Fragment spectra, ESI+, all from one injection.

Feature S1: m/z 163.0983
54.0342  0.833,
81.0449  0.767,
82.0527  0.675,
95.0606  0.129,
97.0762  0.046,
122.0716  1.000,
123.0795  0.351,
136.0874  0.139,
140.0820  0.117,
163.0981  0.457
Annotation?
Composition C8H11N4+; not identified further. RT 508 s.
Peak formulas, by exact mass: 54.0342 C3H4N+; 81.0449 C4H5N2+ (loss of C4H6N2); 95.0606 C5H7N2+ (loss of C3H4N2); 97.0762 C5H9N2+ (loss of C3H2N2); 122.0716 C6H8N3+ (loss of C2H3N); 123.0795 C6H9N3+•; 136.0874 C7H10N3+ (loss of HCN); 163.0981 C8H11N4+ (precursor)

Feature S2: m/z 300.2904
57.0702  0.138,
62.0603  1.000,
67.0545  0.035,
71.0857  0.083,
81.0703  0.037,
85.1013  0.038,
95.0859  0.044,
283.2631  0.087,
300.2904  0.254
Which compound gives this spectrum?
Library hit: Palmitoylethanolamide; C18H37NO2; [M+H]+; CCCCCCCCCCCCCCCC(=O)NCCO. Branching and double-bond position are not determined by this spectrum. RT 508 s.
Peak formulas, by exact mass: 57.0702 C4H9+; 62.0603 C2H8NO+; 67.0545 C5H7+; 71.0857 C5H11+; 81.0703 C6H9+; 85.1013 C6H13+; 95.0859 C7H11+; 283.2631 C18H35O2+ (loss of NH3); 300.2904 C18H38NO2+ (precursor)

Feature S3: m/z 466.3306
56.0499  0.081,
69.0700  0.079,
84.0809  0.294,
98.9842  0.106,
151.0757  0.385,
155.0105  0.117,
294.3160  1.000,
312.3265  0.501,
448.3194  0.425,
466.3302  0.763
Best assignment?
Ion C23H49NO6P+, likely [M+H]+ of C23H48NO6P; structure open. RT 508 s.
Peak formulas, by exact mass: 56.0499 C3H6N+; 69.0700 C5H9+; 84.0809 C5H10N+; 98.9842 H4O4P+; 151.0757 C9H11O2+; 155.0105 C3H8O5P+; 294.3160 C20H40N+; 312.3265 C20H42NO+; 448.3194 C23H47NO5P+ (loss of H2O); 466.3302 C23H49NO6P+ (precursor)

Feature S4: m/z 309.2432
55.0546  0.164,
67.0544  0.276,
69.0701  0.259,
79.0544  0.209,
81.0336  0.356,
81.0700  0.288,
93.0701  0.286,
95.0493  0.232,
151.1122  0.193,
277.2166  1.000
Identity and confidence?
Composition C19H33O3+; not identified further. Class: Fatty Acyls. RT 509 s.
Peak formulas, by exact mass: 55.0546 C4H7+; 67.0544 C5H7+; 69.0701 C5H9+; 79.0544 C6H7+; 81.0336 C5H5O+; 81.0700 C6H9+; 93.0701 C7H9+; 95.0493 C6H7O+; 151.1122 C10H15O+; 277.2166 C18H29O2+ (loss of CH4O)

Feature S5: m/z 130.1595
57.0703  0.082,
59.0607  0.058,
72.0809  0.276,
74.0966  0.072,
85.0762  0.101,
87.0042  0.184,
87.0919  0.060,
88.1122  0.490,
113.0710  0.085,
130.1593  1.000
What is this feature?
Composition C8H20N+; not identified further. Class: Organonitrogen compounds. RT 509 s.
Peak formulas, by exact mass: 57.0703 C4H9+ (loss of C4H11N); 72.0809 C4H10N+ (loss of C4H10); 74.0966 C4H12N+ (loss of C4H8); 88.1122 C5H14N+ (loss of C3H6); 130.1593 C8H20N+ (precursor)

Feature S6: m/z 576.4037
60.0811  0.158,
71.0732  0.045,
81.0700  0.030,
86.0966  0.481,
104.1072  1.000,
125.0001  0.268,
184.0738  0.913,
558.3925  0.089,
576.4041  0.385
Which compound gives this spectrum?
[M+H]+ of LPC 22:2, C30H58NO7P (rule-based lipid annotation). RT 509 s.
Peak formulas, by exact mass: 60.0811 C3H10N+; 86.0966 C5H12N+; 104.1072 C5H14NO+; 125.0001 C2H6O4P+; 184.0738 C5H15NO4P+; 558.3925 C30H57NO6P+ (loss of H2O); 576.4041 C30H59NO7P+ (precursor)

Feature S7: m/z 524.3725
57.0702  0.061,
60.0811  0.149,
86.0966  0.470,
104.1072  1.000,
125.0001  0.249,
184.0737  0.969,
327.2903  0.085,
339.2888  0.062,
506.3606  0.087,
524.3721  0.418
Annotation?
Lipid: LPC 18:0 (C26H54NO7P, [M+H]+). RT 510 s.
Peak formulas, by exact mass: 57.0702 C4H9+; 60.0811 C3H10N+; 86.0966 C5H12N+; 104.1072 C5H14NO+; 125.0001 C2H6O4P+; 184.0737 C5H15NO4P+; 327.2903 C20H39O3+; 339.2888 C21H39O3+; 506.3606 C26H53NO6P+ (loss of H2O); 524.3721 C26H55NO7P+ (precursor)

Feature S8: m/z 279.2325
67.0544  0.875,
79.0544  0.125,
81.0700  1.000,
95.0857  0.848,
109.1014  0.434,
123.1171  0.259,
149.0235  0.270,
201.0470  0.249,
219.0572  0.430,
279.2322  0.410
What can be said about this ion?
Composition C18H31O2+; not identified further. RT 510 s.
Peak formulas, by exact mass: 67.0544 C5H7+; 79.0544 C6H7+; 81.0700 C6H9+; 95.0857 C7H11+; 109.1014 C8H13+; 123.1171 C9H15+; 279.2322 C18H31O2+ (precursor)

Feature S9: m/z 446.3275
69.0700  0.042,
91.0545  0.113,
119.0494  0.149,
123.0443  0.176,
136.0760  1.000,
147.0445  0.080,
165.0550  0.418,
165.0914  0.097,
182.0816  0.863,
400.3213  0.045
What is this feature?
Composition C27H44NO4+; not identified further. RT 510 s.
Peak formulas, by exact mass: 69.0700 C5H9+; 91.0545 C7H7+; 119.0494 C8H7O+; 123.0443 C7H7O2+; 136.0760 C8H10NO+; 147.0445 C9H7O2+; 165.0550 C9H9O3+; 165.0914 C10H13O2+; 182.0816 C9H12NO3+; 400.3213 C26H42NO2+ (loss of CH2O2)

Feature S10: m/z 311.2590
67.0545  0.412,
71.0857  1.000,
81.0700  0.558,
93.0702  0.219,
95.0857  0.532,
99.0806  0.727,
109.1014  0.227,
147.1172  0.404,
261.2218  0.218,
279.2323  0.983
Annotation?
Composition C19H35O3+; not identified further. RT 511 s.
Peak formulas, by exact mass: 67.0545 C5H7+; 71.0857 C5H11+; 81.0700 C6H9+; 93.0702 C7H9+; 95.0857 C7H11+; 99.0806 C6H11O+; 109.1014 C8H13+; 147.1172 C11H15+; 261.2218 C18H29O+ (loss of CH6O2); 279.2323 C18H31O2+ (loss of CH4O)

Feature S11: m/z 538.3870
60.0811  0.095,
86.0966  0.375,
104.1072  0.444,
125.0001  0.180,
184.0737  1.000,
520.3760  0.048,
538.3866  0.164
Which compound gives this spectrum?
Level 3: LPC 19:0 | C27H56NO7P | [M+H]+. RT 511 s.
Peak formulas, by exact mass: 60.0811 C3H10N+; 86.0966 C5H12N+; 104.1072 C5H14NO+; 125.0001 C2H6O4P+; 184.0737 C5H15NO4P+; 520.3760 C27H55NO6P+ (loss of H2O); 538.3866 C27H57NO7P+ (precursor)

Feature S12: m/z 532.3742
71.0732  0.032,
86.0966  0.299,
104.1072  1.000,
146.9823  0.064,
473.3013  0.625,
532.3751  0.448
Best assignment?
Lipid LPC O-18:0 (C26H56NO6P, [M+Na]+), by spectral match. Branching and the place of the chain on the backbone are not determined. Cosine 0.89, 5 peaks. RT 512 s.
Peak formulas, by exact mass: 86.0966 C5H12N+; 104.1072 C5H14NO+; 146.9823 C2H5NaO4P+; 473.3013 C23H47NaO6P+ (loss of C3H9N); 532.3751 C26H56NNaO6P+ (precursor)

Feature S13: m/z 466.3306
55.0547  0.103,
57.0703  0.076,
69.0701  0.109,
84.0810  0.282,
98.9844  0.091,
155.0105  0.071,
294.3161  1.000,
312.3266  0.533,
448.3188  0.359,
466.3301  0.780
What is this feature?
Ion C23H49NO6P+, likely [M+H]+ of C23H48NO6P; structure open. RT 512 s.
Peak formulas, by exact mass: 55.0547 C4H7+; 57.0703 C4H9+; 69.0701 C5H9+; 84.0810 C5H10N+; 98.9844 H4O4P+; 155.0105 C3H8O5P+; 294.3161 C20H40N+; 312.3266 C20H42NO+; 448.3188 C23H47NO5P+ (loss of H2O); 466.3301 C23H49NO6P+ (precursor)

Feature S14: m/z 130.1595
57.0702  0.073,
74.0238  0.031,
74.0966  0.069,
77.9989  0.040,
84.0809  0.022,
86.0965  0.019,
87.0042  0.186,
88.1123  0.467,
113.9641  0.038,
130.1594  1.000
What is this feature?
Composition C8H20N+; not identified further. RT 512 s.
Peak formulas, by exact mass: 57.0702 C4H9+ (loss of C4H11N); 74.0966 C4H12N+ (loss of C4H8); 86.0965 C5H12N+ (loss of C3H8); 88.1123 C5H14N+ (loss of C3H6); 130.1594 C8H20N+ (precursor)

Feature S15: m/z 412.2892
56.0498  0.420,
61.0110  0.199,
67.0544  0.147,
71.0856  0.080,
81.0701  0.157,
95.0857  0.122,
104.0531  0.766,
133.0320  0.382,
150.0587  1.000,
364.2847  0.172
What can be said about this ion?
FA 18:2 amide of methionine, C23H41NO3S, [M+H]+ (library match). RT 513 s.
Peak formulas, by exact mass: 56.0498 C3H6N+; 61.0110 C2H5S+; 67.0544 C5H7+; 71.0856 C5H11+; 81.0701 C6H9+; 95.0857 C7H11+; 104.0531 C4H10NS+; 133.0320 C5H9O2S+; 150.0587 C5H12NO2S+; 364.2847 C22H38NO3+ (loss of CH4S)

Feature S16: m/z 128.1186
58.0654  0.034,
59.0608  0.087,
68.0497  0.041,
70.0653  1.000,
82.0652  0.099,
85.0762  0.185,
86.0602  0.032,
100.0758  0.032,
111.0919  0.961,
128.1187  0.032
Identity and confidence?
Ion C6H14N3+, likely [M+H]+ of C6H13N3; structure open. RT 514 s.
Peak formulas, by exact mass: 59.0608 C2H7N2+ (loss of C4H7N); 68.0497 C4H6N+ (loss of C2H8N2); 70.0653 C4H8N+ (loss of C2H6N2); 82.0652 C5H8N+ (loss of CH6N2); 85.0762 C4H9N2+ (loss of C2H5N); 111.0919 C6H11N2+ (loss of NH3); 128.1187 C6H14N3+ (precursor)
Chance of each structure for C6H13N3 [M+H]+: 2-(2-methyl-4,5-dihydroimidazol-1-yl)ethanamine, CC1=NCCN1CCN 23%; (2-methyl-1,4,5,6-tetrahydropyrimidin-6-yl)methanamine, CC1=NCCC(CN)N1 6%; 2,6-dimethyl-1,4,5,6-tetrahydropyrimidin-4-amine, CC1=NC(N)CC(C)N1 4%; not listed 67%

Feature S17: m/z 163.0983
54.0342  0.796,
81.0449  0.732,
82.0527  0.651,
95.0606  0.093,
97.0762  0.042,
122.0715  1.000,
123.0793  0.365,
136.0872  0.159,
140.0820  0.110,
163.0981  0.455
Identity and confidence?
Composition C8H11N4+; not identified further. RT 514 s.
Peak formulas, by exact mass: 54.0342 C3H4N+; 81.0449 C4H5N2+ (loss of C4H6N2); 95.0606 C5H7N2+ (loss of C3H4N2); 97.0762 C5H9N2+ (loss of C3H2N2); 122.0715 C6H8N3+ (loss of C2H3N); 123.0793 C6H9N3+•; 136.0872 C7H10N3+ (loss of HCN); 163.0981 C8H11N4+ (precursor)

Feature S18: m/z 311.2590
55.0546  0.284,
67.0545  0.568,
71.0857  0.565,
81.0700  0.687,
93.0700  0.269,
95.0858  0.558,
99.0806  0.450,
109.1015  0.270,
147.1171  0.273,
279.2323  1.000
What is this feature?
Composition C19H35O3+; not identified further. RT 514 s.
Peak formulas, by exact mass: 55.0546 C4H7+; 67.0545 C5H7+; 71.0857 C5H11+; 81.0700 C6H9+; 93.0700 C7H9+; 95.0858 C7H11+; 99.0806 C6H11O+; 109.1015 C8H13+; 147.1171 C11H15+; 279.2323 C18H31O2+ (loss of CH4O)

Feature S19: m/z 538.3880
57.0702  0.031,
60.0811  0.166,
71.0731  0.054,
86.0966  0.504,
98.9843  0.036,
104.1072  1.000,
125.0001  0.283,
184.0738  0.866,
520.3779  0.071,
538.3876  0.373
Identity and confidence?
Lipid: LPC 19:0 (C27H56NO7P, [M+H]+). The spectrum gives chain length, not branching or attachment site. RT 516 s.
Peak formulas, by exact mass: 60.0811 C3H10N+; 86.0966 C5H12N+; 104.1072 C5H14NO+; 125.0001 C2H6O4P+; 184.0738 C5H15NO4P+; 520.3779 C27H55NO6P+ (loss of H2O); 538.3876 C27H57NO7P+ (precursor)

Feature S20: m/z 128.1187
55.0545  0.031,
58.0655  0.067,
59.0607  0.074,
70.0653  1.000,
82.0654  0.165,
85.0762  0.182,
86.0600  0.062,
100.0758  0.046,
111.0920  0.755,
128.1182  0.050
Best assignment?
Ion C6H14N3+, likely [M+H]+ of C6H13N3; structure open. RT 517 s.
Peak formulas, by exact mass: 58.0655 C3H8N+ (loss of C3H6N2); 59.0607 C2H7N2+ (loss of C4H7N); 70.0653 C4H8N+ (loss of C2H6N2); 82.0654 C5H8N+ (loss of CH6N2); 85.0762 C4H9N2+ (loss of C2H5N); 111.0920 C6H11N2+ (loss of NH3); 128.1182 C6H14N3+ (precursor)
Chance of each structure for C6H13N3 [M+H]+: 2-(2-methyl-4,5-dihydroimidazol-1-yl)ethanamine, CC1=NCCN1CCN 23%; (2-methyl-1,4,5,6-tetrahydropyrimidin-6-yl)methanamine, CC1=NCCC(CN)N1 6%; 2,6-dimethyl-1,4,5,6-tetrahydropyrimidin-4-amine, CC1=NC(N)CC(C)N1 4%; not listed 67%

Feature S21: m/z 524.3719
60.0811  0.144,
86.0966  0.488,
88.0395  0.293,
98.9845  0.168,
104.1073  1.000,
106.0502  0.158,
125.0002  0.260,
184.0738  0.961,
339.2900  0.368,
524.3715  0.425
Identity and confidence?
Level 3: LPC 18:0 | C26H54NO7P | [M+H]+. RT 517 s.
Peak formulas, by exact mass: 60.0811 C3H10N+; 86.0966 C5H12N+; 88.0395 C3H6NO2+; 98.9845 H4O4P+; 104.1073 C5H14NO+; 106.0502 C3H8NO3+; 125.0002 C2H6O4P+; 184.0738 C5H15NO4P+; 339.2900 C21H39O3+; 524.3715 C26H55NO7P+ (precursor)

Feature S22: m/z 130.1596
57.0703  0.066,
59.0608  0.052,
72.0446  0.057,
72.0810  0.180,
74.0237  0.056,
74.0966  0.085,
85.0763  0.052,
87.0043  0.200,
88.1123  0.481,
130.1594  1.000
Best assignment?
Composition C8H20N+; not identified further. RT 517 s.
Peak formulas, by exact mass: 57.0703 C4H9+ (loss of C4H11N); 72.0810 C4H10N+ (loss of C4H10); 74.0966 C4H12N+ (loss of C4H8); 88.1123 C5H14N+ (loss of C3H6); 130.1594 C8H20N+ (precursor)

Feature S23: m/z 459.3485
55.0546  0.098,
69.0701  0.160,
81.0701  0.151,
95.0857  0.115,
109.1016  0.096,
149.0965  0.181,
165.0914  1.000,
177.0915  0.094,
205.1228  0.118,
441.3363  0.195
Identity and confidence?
Composition C29H47O4+; not identified further. RT 518 s.
Peak formulas, by exact mass: 55.0546 C4H7+; 69.0701 C5H9+; 81.0701 C6H9+; 95.0857 C7H11+; 109.1016 C8H13+; 149.0965 C10H13O+; 165.0914 C10H13O2+; 177.0915 C11H13O2+; 205.1228 C13H17O2+; 441.3363 C29H45O3+ (loss of H2O)

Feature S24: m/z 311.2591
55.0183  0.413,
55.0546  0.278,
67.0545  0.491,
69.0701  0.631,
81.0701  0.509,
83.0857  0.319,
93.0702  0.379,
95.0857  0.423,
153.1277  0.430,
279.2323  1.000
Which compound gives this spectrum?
Composition C19H35O3+; not identified further. Class: Fatty Acyls. RT 518 s.
Peak formulas, by exact mass: 55.0183 C3H3O+; 55.0546 C4H7+; 67.0545 C5H7+; 69.0701 C5H9+; 81.0701 C6H9+; 83.0857 C6H11+; 93.0702 C7H9+; 95.0857 C7H11+; 153.1277 C10H17O+; 279.2323 C18H31O2+ (loss of CH4O)

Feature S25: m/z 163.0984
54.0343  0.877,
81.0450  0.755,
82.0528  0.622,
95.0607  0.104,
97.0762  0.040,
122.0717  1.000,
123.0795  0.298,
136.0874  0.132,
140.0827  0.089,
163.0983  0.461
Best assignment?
Composition C8H11N4+; not identified further. RT 518 s.
Peak formulas, by exact mass: 54.0343 C3H4N+; 81.0450 C4H5N2+ (loss of C4H6N2); 95.0607 C5H7N2+ (loss of C3H4N2); 122.0717 C6H8N3+ (loss of C2H3N); 123.0795 C6H9N3+•; 136.0874 C7H10N3+ (loss of HCN); 163.0983 C8H11N4+ (precursor)

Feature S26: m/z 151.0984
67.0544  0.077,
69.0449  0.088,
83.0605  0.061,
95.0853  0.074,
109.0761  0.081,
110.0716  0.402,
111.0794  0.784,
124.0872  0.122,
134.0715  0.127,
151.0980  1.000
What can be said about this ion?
Composition C7H11N4+; not identified further. RT 519 s.
Peak formulas, by exact mass: 67.0544 C5H7+ (loss of C2H4N4); 69.0449 C3H5N2+ (loss of C4H6N2); 83.0605 C4H7N2+ (loss of C3H4N2); 109.0761 C6H9N2+ (loss of CH2N2); 110.0716 C5H8N3+ (loss of C2H3N); 124.0872 C6H10N3+ (loss of HCN); 134.0715 C7H8N3+ (loss of NH3); 151.0980 C7H11N4+ (precursor)

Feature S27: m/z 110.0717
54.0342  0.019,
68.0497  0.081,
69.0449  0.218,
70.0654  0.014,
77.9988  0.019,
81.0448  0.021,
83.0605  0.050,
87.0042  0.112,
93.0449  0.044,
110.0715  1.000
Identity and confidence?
Composition C5H8N3+; not identified further. RT 519 s.
Peak formulas, by exact mass: 54.0342 C3H4N+ (loss of C2H4N2); 68.0497 C4H6N+ (loss of CH2N2); 69.0449 C3H5N2+ (loss of C2H3N); 70.0654 C4H8N+ (loss of CN2); 81.0448 C4H5N2+ (loss of CH3N); 83.0605 C4H7N2+ (loss of HCN); 93.0449 C5H5N2+ (loss of NH3); 110.0715 C5H8N3+ (precursor)

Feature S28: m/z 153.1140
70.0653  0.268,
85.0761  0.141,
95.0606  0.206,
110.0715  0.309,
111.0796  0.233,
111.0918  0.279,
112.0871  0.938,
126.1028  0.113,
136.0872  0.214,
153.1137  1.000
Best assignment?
Composition C7H13N4+; not identified further. RT 520 s.
Peak formulas, by exact mass: 70.0653 C4H8N+ (loss of C3H5N3); 85.0761 C4H9N2+ (loss of C3H4N2); 95.0606 C5H7N2+ (loss of C2H6N2); 110.0715 C5H8N3+ (loss of C2H5N); 111.0918 C6H11N2+ (loss of CH2N2); 112.0871 C5H10N3+ (loss of C2H3N); 126.1028 C6H12N3+ (loss of HCN); 136.0872 C7H10N3+ (loss of NH3); 153.1137 C7H13N4+ (precursor)

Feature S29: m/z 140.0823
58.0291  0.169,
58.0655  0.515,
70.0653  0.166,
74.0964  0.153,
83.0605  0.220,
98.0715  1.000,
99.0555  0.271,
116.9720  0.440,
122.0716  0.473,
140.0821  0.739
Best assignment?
Ion C6H10N3O+, likely [M+H]+ of C6H9N3O; structure open. RT 520 s.
Peak formulas, by exact mass: 58.0291 C2H4NO+ (loss of C4H6N2); 58.0655 C3H8N+ (loss of C3H2N2O); 70.0653 C4H8N+ (loss of C2H2N2O); 83.0605 C4H7N2+ (loss of C2H3NO); 98.0715 C4H8N3+ (loss of C2H2O); 99.0555 C4H7N2O+ (loss of C2H3N); 122.0716 C6H8N3+ (loss of H2O); 140.0821 C6H10N3O+ (precursor)

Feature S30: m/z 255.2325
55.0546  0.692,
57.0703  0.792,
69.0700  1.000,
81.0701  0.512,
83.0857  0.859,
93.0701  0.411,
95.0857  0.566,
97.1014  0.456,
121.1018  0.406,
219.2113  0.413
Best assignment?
Composition C16H31O2+; not identified further. Class: Fatty Acyls. RT 521 s.
Peak formulas, by exact mass: 55.0546 C4H7+; 57.0703 C4H9+; 69.0700 C5H9+; 81.0701 C6H9+; 83.0857 C6H11+; 93.0701 C7H9+; 95.0857 C7H11+; 97.1014 C7H13+; 121.1018 C9H13+; 219.2113 C16H27+ (loss of 2 H2O)

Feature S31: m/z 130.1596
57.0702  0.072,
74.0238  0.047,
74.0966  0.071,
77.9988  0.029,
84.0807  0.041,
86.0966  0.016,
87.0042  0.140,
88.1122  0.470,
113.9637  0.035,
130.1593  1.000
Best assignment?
Composition C8H20N+; not identified further. Class: Organonitrogen compounds. RT 521 s.
Peak formulas, by exact mass: 57.0702 C4H9+ (loss of C4H11N); 74.0966 C4H12N+ (loss of C4H8); 88.1122 C5H14N+ (loss of C3H6); 130.1593 C8H20N+ (precursor)

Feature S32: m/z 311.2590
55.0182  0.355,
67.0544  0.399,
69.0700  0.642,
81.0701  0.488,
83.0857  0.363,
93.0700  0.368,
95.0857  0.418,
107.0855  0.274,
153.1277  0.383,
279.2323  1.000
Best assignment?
Composition C19H35O3+; not identified further. RT 522 s.
Peak formulas, by exact mass: 55.0182 C3H3O+; 67.0544 C5H7+; 69.0700 C5H9+; 81.0701 C6H9+; 83.0857 C6H11+; 93.0700 C7H9+; 95.0857 C7H11+; 107.0855 C8H11+; 153.1277 C10H17O+; 279.2323 C18H31O2+ (loss of CH4O)

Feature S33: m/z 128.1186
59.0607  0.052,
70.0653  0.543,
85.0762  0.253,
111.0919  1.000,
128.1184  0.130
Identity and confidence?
Composition C6H14N3+; not identified further. RT 522 s.
Peak formulas, by exact mass: 59.0607 C2H7N2+ (loss of C4H7N); 70.0653 C4H8N+ (loss of C2H6N2); 85.0762 C4H9N2+ (loss of C2H5N); 111.0919 C6H11N2+ (loss of NH3); 128.1184 C6H14N3+ (precursor)
Chance of each structure for C6H13N3 [M+H]+: (2-methyl-1,4,5,6-tetrahydropyrimidin-6-yl)methanamine, CC1=NCCC(CN)N1 10%; 3-(3-aminopropylamino)propanenitrile, N#CCCNCCCN 6%; not listed 84%

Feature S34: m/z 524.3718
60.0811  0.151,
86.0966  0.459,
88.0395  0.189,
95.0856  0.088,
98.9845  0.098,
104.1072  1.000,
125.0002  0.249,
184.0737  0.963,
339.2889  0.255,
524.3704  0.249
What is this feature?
lysophosphatidylcholine; LPC 18:0; C26H54NO7P; [M+H]+. RT 522 s.
Peak formulas, by exact mass: 60.0811 C3H10N+; 86.0966 C5H12N+; 88.0395 C3H6NO2+; 95.0856 C7H11+; 98.9845 H4O4P+; 104.1072 C5H14NO+; 125.0002 C2H6O4P+; 184.0737 C5H15NO4P+; 339.2889 C21H39O3+; 524.3704 C26H55NO7P+ (precursor)

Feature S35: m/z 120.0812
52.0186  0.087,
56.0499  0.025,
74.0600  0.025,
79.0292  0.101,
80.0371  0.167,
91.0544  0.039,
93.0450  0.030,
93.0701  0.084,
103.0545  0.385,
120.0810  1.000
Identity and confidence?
Composition C8H10N+; not identified further. RT 523 s.
Peak formulas, by exact mass: 52.0186 C3H2N+ (loss of C5H8); 56.0499 C3H6N+ (loss of C5H4); 91.0544 C7H7+ (loss of CH3N); 93.0701 C7H9+ (loss of HCN); 103.0545 C8H7+ (loss of NH3); 120.0810 C8H10N+ (precursor)

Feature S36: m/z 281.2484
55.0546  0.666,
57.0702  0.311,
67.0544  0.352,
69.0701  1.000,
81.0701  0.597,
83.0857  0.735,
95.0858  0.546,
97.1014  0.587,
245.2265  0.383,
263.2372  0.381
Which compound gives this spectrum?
Composition C18H33O2+; not identified further. RT 523 s.
Peak formulas, by exact mass: 55.0546 C4H7+; 57.0702 C4H9+; 67.0544 C5H7+; 69.0701 C5H9+; 81.0701 C6H9+; 83.0857 C6H11+; 95.0858 C7H11+; 97.1014 C7H13+; 245.2265 C18H29+ (loss of 2 H2O); 263.2372 C18H31O+ (loss of H2O)

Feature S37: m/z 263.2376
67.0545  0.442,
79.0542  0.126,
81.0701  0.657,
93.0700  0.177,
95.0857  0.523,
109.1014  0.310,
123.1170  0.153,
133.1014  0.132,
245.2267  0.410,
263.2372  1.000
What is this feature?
Composition C18H31O+; not identified further. Class: Fatty Acyls. RT 524 s.
Peak formulas, by exact mass: 67.0545 C5H7+; 79.0542 C6H7+; 81.0701 C6H9+; 93.0700 C7H9+; 95.0857 C7H11+; 109.1014 C8H13+; 123.1170 C9H15+; 133.1014 C10H13+; 245.2267 C18H29+ (loss of H2O); 263.2372 C18H31O+ (precursor)

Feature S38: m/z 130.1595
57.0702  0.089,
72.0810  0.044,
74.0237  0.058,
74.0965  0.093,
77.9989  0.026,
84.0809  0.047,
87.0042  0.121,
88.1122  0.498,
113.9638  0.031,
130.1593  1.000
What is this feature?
Composition C8H20N+; not identified further. RT 525 s.
Peak formulas, by exact mass: 57.0702 C4H9+ (loss of C4H11N); 72.0810 C4H10N+ (loss of C4H10); 74.0965 C4H12N+ (loss of C4H8); 88.1122 C5H14N+ (loss of C3H6); 130.1593 C8H20N+ (precursor)

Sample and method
Organism: Mus musculus
Mass spectrometer: Q Exactive
Project: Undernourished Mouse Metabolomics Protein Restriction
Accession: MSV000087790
